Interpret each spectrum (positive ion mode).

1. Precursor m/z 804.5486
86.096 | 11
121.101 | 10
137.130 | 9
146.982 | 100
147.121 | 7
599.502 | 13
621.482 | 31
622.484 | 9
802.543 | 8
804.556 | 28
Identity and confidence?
C44H80NNaO8P+; most likely C44H80NO8P as [M+Na]+. No structure assigned. (p = 0.93). Retention 15.8 min.
Peaks: m/z 804.556 C44H80NNaO8P+ precursor; m/z 146.982 C2H5NaO4P+; m/z 121.101 C9H13+; m/z 86.096 C5H12N+

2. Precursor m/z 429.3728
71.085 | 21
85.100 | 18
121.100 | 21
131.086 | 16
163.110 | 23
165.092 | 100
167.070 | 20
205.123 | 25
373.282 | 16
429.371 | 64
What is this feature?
Ion formula C29H49O2+; adduct and structure open. (p = 0.96). Retention 15.9 min.
Peaks: m/z 429.371 C29H49O2+ precursor; m/z 205.123 C13H17O2+; m/z 165.092 C10H13O2+; m/z 131.086 C10H11+; m/z 121.100 C9H13+; m/z 85.100 C6H13+; m/z 71.085 C5H11+

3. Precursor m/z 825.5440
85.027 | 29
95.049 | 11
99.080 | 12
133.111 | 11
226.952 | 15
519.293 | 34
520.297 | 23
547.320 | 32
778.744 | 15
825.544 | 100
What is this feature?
No confident match or formula. Retention 15.9 min.

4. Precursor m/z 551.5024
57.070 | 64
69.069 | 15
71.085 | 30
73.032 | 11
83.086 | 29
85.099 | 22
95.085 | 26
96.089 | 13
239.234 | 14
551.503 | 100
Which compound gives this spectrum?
Ion formula C35H67O4+; adduct and structure open. (p = 0.92). Retention 16.0 min.
Peaks: m/z 551.503 C35H67O4+ precursor; m/z 95.085 C7H11+; m/z 83.086 C6H11+; m/z 71.085 C5H11+; m/z 69.069 C5H9+; m/z 57.070 C4H9+

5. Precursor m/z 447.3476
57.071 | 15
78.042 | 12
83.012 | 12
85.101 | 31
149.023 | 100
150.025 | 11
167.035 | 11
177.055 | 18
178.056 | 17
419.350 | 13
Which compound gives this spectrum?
Ion formula C28H47O4+; adduct and structure open. (p = 0.91). Retention 16.1 min.
Peaks: m/z 419.350 C27H47O3+ (CO lost); m/z 177.055 C10H9O3+; m/z 167.035 C8H7O4+; m/z 149.023 C8H5O3+; m/z 85.101 C6H13+; m/z 83.012 C4H3O2+; m/z 57.071 C4H9+

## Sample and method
Organism or sample type: Nepenthes x ventrata
MS platform: Bruker Daltonics maXis series
Preparation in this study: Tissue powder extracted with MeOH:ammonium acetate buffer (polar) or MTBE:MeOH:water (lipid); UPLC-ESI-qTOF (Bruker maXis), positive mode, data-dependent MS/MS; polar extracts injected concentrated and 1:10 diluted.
Time: 72 h
Material: leaf blade
Method: diluted 1:10 injection, positive mode
Treatment: untreated (no prey)
Extract: non-polar (MTBE)
Title: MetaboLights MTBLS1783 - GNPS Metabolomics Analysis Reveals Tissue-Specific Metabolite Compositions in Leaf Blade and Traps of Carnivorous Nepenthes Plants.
Tags: GNPS Metabolomics MetaboLights
